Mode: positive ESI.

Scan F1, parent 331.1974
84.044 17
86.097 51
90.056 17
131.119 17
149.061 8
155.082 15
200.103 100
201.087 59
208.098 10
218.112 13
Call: C14H27N4O5+; most likely C14H26N4O5 as [M+H]+. No structure assigned. Eluted at 0.6 min.
Annotated peaks: 84.044 C4H6NO+; 86.097 C5H12N+; 90.056 C3H8NO2+; 131.119 C6H15N2O+; 155.082 C7H11N2O2+; 200.103 C8H14N3O3+; 201.087 C8H13N2O4+; 208.098 C11H14NO3+
Structure candidates for C14H26N4O5 [M+H]+, most likely first: Leu-Gln-Ala, CC(C)CC(N)C(=O)NC(CCC(N)=O)C(=O)NC(C)C(=O)O (0.06); Ile-Gln-Ala, CCC(C)C(N)C(=O)NC(CCC(N)=O)C(=O)NC(C)C(=O)O (0.05); not listed (0.89)

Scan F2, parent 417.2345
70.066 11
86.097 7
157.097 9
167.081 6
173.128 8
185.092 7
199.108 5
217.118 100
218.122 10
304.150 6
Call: C18H33N4O7+; most likely C18H32N4O7 as [M+H]+. No structure assigned. Eluted at 0.7 min.
Annotated peaks: 86.097 C5H12N+; 157.097 C7H13N2O2+; 167.081 C8H11N2O2+; 173.128 C8H17N2O2+; 185.092 C8H13N2O3+; 199.108 C9H15N2O3+; 217.118 C9H17N2O4+; 304.150 C12H22N3O6+
Structure candidates for C18H32N4O7 [M+H]+, most likely first: CCC(C)C(N)C(=O)NC(CO)C(=O)N1CCCC1C(=O)NC(C(=O)O)C(C)O (in silico) (0.07); CC(C)CC(N)C(=O)NC(CO)C(=O)N1CCCC1C(=O)NC(C(=O)O)C(C)O (in silico) (0.03); not listed (0.90)

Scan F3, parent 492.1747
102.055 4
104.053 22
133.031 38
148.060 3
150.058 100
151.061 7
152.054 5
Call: Ion formula C17H34NO13S+; adduct and structure open. This ion alone may not settle the call. Eluted at 0.3 min.
Annotated peaks: 104.053 C4H10NS+; 133.031 C5H9O2S+; 150.058 C5H12NO2S+

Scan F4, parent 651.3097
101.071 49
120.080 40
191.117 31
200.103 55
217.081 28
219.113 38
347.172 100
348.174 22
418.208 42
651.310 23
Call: C28H43N8O10+; most likely C28H42N8O10 as [M+H]+. No structure assigned. Eluted at 0.7 min.
Annotated peaks: 101.071 C4H9N2O+; 191.117 C11H15N2O+; 200.103 C8H14N3O3+; 217.081 C8H13N2O5+; 219.113 C12H15N2O2+; 651.310 C28H43N8O10+ precursor
Structure candidates for C28H42N8O10 [M+H]+, most likely first: CC(NC(=O)C(N)Cc1ccccc1)C(=O)NC(CCC(N)=O)C(=O)NC(C)C(=O)NC(CCC(N)=O)C(=O)NC(CO)C(=O)O (in silico) (0.15); not listed (0.85)

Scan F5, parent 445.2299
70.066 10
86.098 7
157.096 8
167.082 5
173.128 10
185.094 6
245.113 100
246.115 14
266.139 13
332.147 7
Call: C19H33N4O8+; most likely C19H32N4O8 as [M+H]+. No structure assigned. Eluted at 0.8 min.
Annotated peaks: 70.066 C4H8N+; 157.096 C7H13N2O2+; 167.082 C8H11N2O2+; 173.128 C8H17N2O2+; 245.113 C10H17N2O5+; 266.139 C14H20NO4+

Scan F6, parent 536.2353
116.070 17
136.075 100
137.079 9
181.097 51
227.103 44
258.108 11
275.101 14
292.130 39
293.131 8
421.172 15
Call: C24H34N5O9+; most likely C24H33N5O9 as [M+H]+. No structure assigned. Eluted at 1.3 min.
Annotated peaks: 116.070 C5H10NO2+; 136.075 C8H10NO+; 181.097 C9H13N2O2+; 227.103 C10H15N2O4+; 258.108 C10H16N3O5+; 292.130 C14H18N3O4+; 421.172 C19H25N4O7+
Structure candidates for C24H33N5O9 [M+H]+, most likely first: NC(=O)CCC(NC(=O)C(N)Cc1ccc(O)cc1)C(=O)NC(CCC(=O)O)C(=O)N1CCCC1C(=O)O (in silico) (0.23); not listed (0.77)

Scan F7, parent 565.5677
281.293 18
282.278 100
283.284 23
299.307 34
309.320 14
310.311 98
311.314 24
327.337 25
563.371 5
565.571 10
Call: C36H73N2O2+; most likely C36H72N2O2 as [M+H]+. No structure assigned. Eluted at 13.1 min.
Annotated peaks: 282.278 C18H36NO+; 299.307 C18H39N2O+; 310.311 C20H40NO+; 327.337 C20H43N2O+; 565.571 C36H73N2O2+ precursor
Structure candidates for C36H72N2O2 [M+H]+, most likely first: N-[2-(hexadecanoylamino)ethyl]octadecanamide, CCCCCCCCCCCCCCCCCC(=O)NCCNC(=O)CCCCCCCCCCCCCCC (0.56); not listed (0.44)

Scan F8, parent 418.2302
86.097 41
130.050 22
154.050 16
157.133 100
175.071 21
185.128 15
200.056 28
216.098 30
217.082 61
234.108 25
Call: C17H32N5O7+; most likely C17H31N5O7 as [M+H]+. No structure assigned. Eluted at 0.6 min.
Annotated peaks: 86.097 C5H12N+; 130.050 C5H8NO3+; 154.050 C7H8NO3+; 157.133 C8H17N2O+; 175.071 C6H11N2O4+; 185.128 C9H17N2O2+; 216.098 C8H14N3O4+; 217.082 C8H13N2O5+; 234.108 C8H16N3O5+
Structure candidates for C17H31N5O7 [M+H]+, most likely first: CC(C)CC(NC(=O)C(C)N)C(=O)NC(CC(N)=O)C(=O)NC(C(=O)O)C(C)O (in silico) (0.09); CCC(C)C(NC(=O)C(C)N)C(=O)NC(CC(N)=O)C(=O)NC(C(=O)O)C(C)O (in silico) (0.04); not listed (0.87)

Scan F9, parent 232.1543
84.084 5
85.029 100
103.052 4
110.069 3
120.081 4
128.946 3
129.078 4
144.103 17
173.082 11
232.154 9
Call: acylcarnitine; CAR 4:0; C11H21NO4; [M+H]+. The spectrum gives chain length, not branching or attachment site. Eluted at 0.7 min.
Annotated peaks: 85.029 C4H5O2+; 144.103 C7H14NO2+ (loss of C4H8O2); 173.082 C8H13O4+ (loss of C3H9N); 232.154 C11H22NO4+ precursor

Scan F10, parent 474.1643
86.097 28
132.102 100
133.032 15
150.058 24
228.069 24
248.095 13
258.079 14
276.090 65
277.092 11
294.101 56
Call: C17H32NO12S+; most likely C17H31NO12S as [M+H]+. No structure assigned. Eluted at 0.4 min.
Annotated peaks: 86.097 C5H12N+; 132.102 C6H14NO2+; 133.032 C5H9O2S+; 150.058 C5H12NO2S+; 228.069 C10H14NO3S+; 248.095 C10H18NO4S+; 258.079 C11H16NO4S+; 276.090 C11H18NO5S+; 294.101 C11H20NO6S+
Structure candidates for C17H31NO12S [M+H]+, most likely first: CSCCC(NCC1(O)OC(CO)C(OC2OC(CO)C(O)C(O)C2O)C1O)C(=O)O (0.07); CSCCC(NCC1(O)OCC(O)C(OC2OC(CO)C(O)C(O)C2O)C1O)C(=O)O (in silico) (0.05); not listed (0.88)

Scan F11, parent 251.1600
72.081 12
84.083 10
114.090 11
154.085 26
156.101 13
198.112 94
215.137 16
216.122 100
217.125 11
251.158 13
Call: C10H23N2O5+; most likely C10H22N2O5 as [M+H]+. No structure assigned. Eluted at 0.2 min.
Annotated peaks: 72.081 C4H10N+; 156.101 C8H14NO2+ (loss of C2H9NO3); 198.112 C10H16NO3+ (loss of 2 H2O + NH3); 216.122 C10H18NO4+ (loss of H2O + NH3); 251.158 C10H23N2O5+ precursor
Structure candidates for C10H22N2O5 [M+H]+, most likely first: NCCCCNCC(=O)C(O)C(O)C(O)CO (in silico) (0.10); NCCCCNCC1(O)OCC(O)C(O)C1O (in silico) (0.06); NCCCCNC(C=O)C(O)C(O)C(O)CO (in silico) (0.04); not listed (0.80)

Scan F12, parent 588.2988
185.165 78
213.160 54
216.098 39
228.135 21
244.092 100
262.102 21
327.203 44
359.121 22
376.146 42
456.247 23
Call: C24H42N7O10+; most likely C24H41N7O10 as [M+H]+. No structure assigned. Eluted at 0.7 min.
Annotated peaks: 185.165 C10H21N2O+; 213.160 C11H21N2O2+; 228.135 C10H18N3O3+; 244.092 C9H14N3O5+; 262.102 C9H16N3O6+; 376.146 C13H22N5O8+

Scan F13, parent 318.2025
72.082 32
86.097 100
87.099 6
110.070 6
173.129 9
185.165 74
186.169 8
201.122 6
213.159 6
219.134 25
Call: C14H28N3O5+; most likely C14H27N3O5 as [M+H]+. No structure assigned. Eluted at 0.6 min.
Annotated peaks: 86.097 C5H12N+; 110.070 C5H8N3+; 173.129 C8H17N2O2+; 185.165 C10H21N2O+; 213.159 C11H21N2O2+; 219.134 C9H19N2O4+ (loss of C5H9NO)
Structure candidates for C14H27N3O5 [M+H]+, most likely first: Val-Ile-Ser, CCC(C)C(NC(=O)C(N)C(C)C)C(=O)NC(CO)C(=O)O (0.13); Val-Leu-Ser, CC(C)CC(NC(=O)C(N)C(C)C)C(=O)NC(CO)C(=O)O (0.06); Ile-Val-Ser, CCC(C)C(N)C(=O)NC(C(=O)NC(CO)C(=O)O)C(C)C (0.06); Leu-Val-Ser, CC(C)CC(N)C(=O)NC(C(=O)NC(CO)C(=O)O)C(C)C (0.03); not listed (0.72)

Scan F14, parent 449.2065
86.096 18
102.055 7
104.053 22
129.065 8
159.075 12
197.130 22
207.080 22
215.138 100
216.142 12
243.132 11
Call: C18H33N4O7S+; most likely C18H32N4O7S as [M+H]+. No structure assigned. Eluted at 1.7 min.
Annotated peaks: 86.096 C5H12N+; 102.055 C4H8NO2+; 104.053 C4H10NS+; 129.065 C5H9N2O2+; 215.138 C10H19N2O3+

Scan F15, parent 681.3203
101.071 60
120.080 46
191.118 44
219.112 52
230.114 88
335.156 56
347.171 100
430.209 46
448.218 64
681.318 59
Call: C29H45N8O11+; most likely C29H44N8O11 as [M+H]+. No structure assigned. Eluted at 0.6 min.
Annotated peaks: 101.071 C4H9N2O+; 191.118 C11H15N2O+; 219.112 C12H15N2O2+; 681.318 C29H45N8O11+ precursor
Structure candidates for C29H44N8O11 [M+H]+, most likely first: CC(NC(=O)C(N)Cc1ccccc1)C(=O)NC(CCC(N)=O)C(=O)NC(C(=O)NC(CCC(N)=O)C(=O)NC(CO)C(=O)O)C(C)O (in silico) (0.19); not listed (0.81)

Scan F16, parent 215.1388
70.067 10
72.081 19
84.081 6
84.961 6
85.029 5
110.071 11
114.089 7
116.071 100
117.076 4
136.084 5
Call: C10H18N2O3, [M+H]+: Valylproline or an isomer (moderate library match). CC(C)C(N)C(=O)N1CCCC1C(=O)O. Eluted at 0.5 min.
Annotated peaks: 72.081 C4H10N+; 84.081 C5H10N+; 116.071 C5H10NO2+ (loss of C5H9NO)

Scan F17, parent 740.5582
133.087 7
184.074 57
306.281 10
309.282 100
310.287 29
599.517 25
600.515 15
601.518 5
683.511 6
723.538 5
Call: [M+H]+ of PC O-34:4, C42H78NO7P (rule-based lipid annotation). Only the total of carbons and double bonds is known. Eluted at 9.0 min.
Annotated peaks: 184.074 C5H15NO4P+; 599.517 C36H72O4P+

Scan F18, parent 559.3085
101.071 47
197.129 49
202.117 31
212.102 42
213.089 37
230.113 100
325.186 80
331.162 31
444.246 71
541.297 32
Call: C24H43N6O9+; most likely C24H42N6O9 as [M+H]+. No structure assigned. Eluted at 1.1 min.
Annotated peaks: 101.071 C4H9N2O+; 197.129 C10H17N2O2+; 213.089 C10H9N6+; 230.113 C9H16N3O4+; 331.162 C13H23N4O6+; 444.246 C19H34N5O7+; 541.297 C24H41N6O8+ (loss of H2O)
Structure candidates for C24H42N6O9 [M+H]+, most likely first: CCC(C)C(N)C(=O)NC(C(=O)NC(CCC(N)=O)C(=O)NC(C(=O)N1CCCC1C(=O)O)C(C)O)C(C)O (in silico) (0.11); CC(C)CC(N)C(=O)NC(C(=O)NC(CCC(N)=O)C(=O)NC(C(=O)N1CCCC1C(=O)O)C(C)O)C(C)O (in silico) (0.03); not listed (0.86)

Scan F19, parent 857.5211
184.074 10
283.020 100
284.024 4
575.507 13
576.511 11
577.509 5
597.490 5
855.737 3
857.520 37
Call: C43H79NaO13P+; most likely C43H79O13P as [M+Na]+. No structure assigned. Eluted at 10.2 min.
Annotated peaks: 184.074 C9H12O4+•; 597.490 C39H65O4+; 857.520 C43H79NaO13P+ precursor

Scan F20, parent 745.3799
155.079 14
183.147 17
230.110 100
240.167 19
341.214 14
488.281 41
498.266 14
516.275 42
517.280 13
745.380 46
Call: Formula only (level 4): C40H47F3N8O3, [M+H]+. Eluted at 3.7 min.
Annotated peaks: 240.167 C10H21F3N3+; 745.380 C40H48F3N8O3+ precursor

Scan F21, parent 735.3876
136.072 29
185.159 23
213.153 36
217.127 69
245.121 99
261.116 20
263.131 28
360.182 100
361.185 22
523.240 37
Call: Formula C40H47FN10O3 ([M+H]+), rings plus double bonds: 22. No structure assigned. Eluted at 4.5 min.
Annotated peaks: 136.072 C3H10N3O3+

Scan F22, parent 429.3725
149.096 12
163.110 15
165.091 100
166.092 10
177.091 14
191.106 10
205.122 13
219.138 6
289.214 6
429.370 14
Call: Ion formula C29H49O2+; adduct and structure open. Eluted at 13.2 min.
Annotated peaks: 149.096 C10H13O+; 165.091 C10H13O2+; 177.091 C11H13O2+; 191.106 C12H15O2+; 205.122 C13H17O2+; 219.138 C14H19O2+; 429.370 C29H49O2+ precursor

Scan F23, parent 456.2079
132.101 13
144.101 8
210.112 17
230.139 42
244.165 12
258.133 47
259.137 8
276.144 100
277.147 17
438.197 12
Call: C18H34NO12+; most likely C18H33NO12 as [M+H]+. No structure assigned. Eluted at 0.4 min.
Annotated peaks: 132.101 C6H14NO2+; 210.112 C11H16NO3+; 230.139 C11H20NO4+; 258.133 C12H20NO5+; 276.144 C12H22NO6+; 438.197 C18H32NO11+ (loss of H2O)
Structure candidates for C18H33NO12 [M+H]+, most likely first: CC(C)CC(NCC1(O)OCC(O)C(OC2OC(CO)C(O)C(O)C2O)C1O)C(=O)O (0.23); CC(C)CC(NCC1(O)OC(CO)C(OC2OC(CO)C(O)C(O)C2O)C1O)C(=O)O (0.13); not listed (0.64)

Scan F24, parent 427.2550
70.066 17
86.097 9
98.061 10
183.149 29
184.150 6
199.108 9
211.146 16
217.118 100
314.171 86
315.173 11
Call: C20H35N4O6+; most likely C20H34N4O6 as [M+H]+. No structure assigned. Likely class: Polypeptides. Eluted at 1.7 min.
Annotated peaks: 70.066 C4H8N+; 98.061 C5H8NO+; 183.149 C10H19N2O+; 199.108 C9H15N2O3+; 217.118 C9H17N2O4+; 314.171 C14H24N3O5+
Structure candidates for C20H34N4O6 [M+H]+, most likely first: CC(C)CC(N)C(=O)N1CCCC1C(=O)N1CCCC1C(=O)NC(C(=O)O)C(C)O (in silico) (0.12); CCC(C)C(N)C(=O)N1CCCC1C(=O)N1CCCC1C(=O)NC(C(=O)O)C(C)O (in silico) (0.08); not listed (0.80)

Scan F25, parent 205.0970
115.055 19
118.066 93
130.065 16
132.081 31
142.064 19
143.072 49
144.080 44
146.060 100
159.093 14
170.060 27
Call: [M+H]+ of Tryptophan (C11H12N2O2); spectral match. NC(Cc1c[nH]c2ccccc12)C(=O)O. Eluted at 0.9 min.
Annotated peaks: 115.055 C9H7+ (loss of C2H6N2O2); 118.066 C8H8N+ (piece *c1c[nH]c2ccccc12); 130.065 C9H8N+ indolylmethyl (quinolinium); 132.081 C9H10N+ (piece *Cc1c[nH]c2ccccc12); 143.072 C10H9N+•; 144.080 C10H10N+ (loss of CH3NO2); 146.060 C9H8NO+ (loss of C2H5NO); 159.093 C10H11N2+ tryptophan immonium; 170.060 C11H8NO+ (loss of H2O + NH3)

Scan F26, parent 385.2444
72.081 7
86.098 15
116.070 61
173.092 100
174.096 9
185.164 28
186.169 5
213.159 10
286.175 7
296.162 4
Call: C18H33N4O5+; most likely C18H32N4O5 as [M+H]+. No structure assigned. Likely class: Polypeptides. Eluted at 2.9 min.
Annotated peaks: 72.081 C4H10N+; 116.070 C5H10NO2+; 173.092 C7H13N2O3+; 185.164 C10H21N2O+; 213.159 C11H21N2O2+; 286.175 C13H24N3O4+ (loss of C5H9NO)

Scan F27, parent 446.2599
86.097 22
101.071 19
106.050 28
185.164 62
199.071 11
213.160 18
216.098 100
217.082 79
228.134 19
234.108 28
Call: C19H36N5O7+; most likely C19H35N5O7 as [M+H]+. No structure assigned. Eluted at 0.5 min.
Annotated peaks: 86.097 C5H12N+; 101.071 C4H9N2O+; 106.050 C3H8NO3+; 185.164 C10H21N2O+; 199.071 C8H11N2O4+; 213.160 C11H21N2O2+; 216.098 C8H14N3O4+; 217.082 C8H13N2O5+; 228.134 C10H18N3O3+; 234.108 C8H16N3O5+

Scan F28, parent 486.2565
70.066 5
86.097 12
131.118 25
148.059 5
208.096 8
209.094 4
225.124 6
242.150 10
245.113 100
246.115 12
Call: C21H36N5O8+; most likely C21H35N5O8 as [M+H]+. No structure assigned. Eluted at 0.7 min.
Annotated peaks: 70.066 C4H8N+; 86.097 C5H12N+; 131.118 C6H15N2O+; 148.059 C5H10NO4+; 208.096 C11H14NO3+; 225.124 C11H17N2O3+; 242.150 C11H20N3O3+; 245.113 C10H17N2O5+

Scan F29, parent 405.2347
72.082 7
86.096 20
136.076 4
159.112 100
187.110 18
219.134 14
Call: C17H33N4O7+; most likely C17H32N4O7 as [M+H]+. No structure assigned. Eluted at 1.5 min.
Annotated peaks: 86.096 C5H12N+; 136.076 C8H10NO+; 159.112 C7H15N2O2+; 187.110 C11H13N3+•; 219.134 C9H19N2O4+
Structure candidates for C17H32N4O7 [M+H]+, most likely first: CC(C)CC(NC(=O)C(NC(=O)C(N)CO)C(C)C)C(=O)NC(CO)C(=O)O (0.44); CCC(C)C(NC(=O)C(NC(=O)C(N)CO)C(C)C)C(=O)NC(CO)C(=O)O (in silico) (0.04); not listed (0.52)

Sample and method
Source given for the study: food metagenome
Acquired on: maXis
Preparation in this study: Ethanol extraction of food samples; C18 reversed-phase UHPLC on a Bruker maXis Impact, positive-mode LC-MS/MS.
Run details: method: C18 RP-UHPLC, positive mode, maXis Impact; extract: ethanol; material: Formula (go max); food group: Infant_formula_NFS
Dataset: GFOP - Food - Plate15 grain
Tags: Global FoodOmics, GFOP, food, grain, metabolome, microbiome
Repository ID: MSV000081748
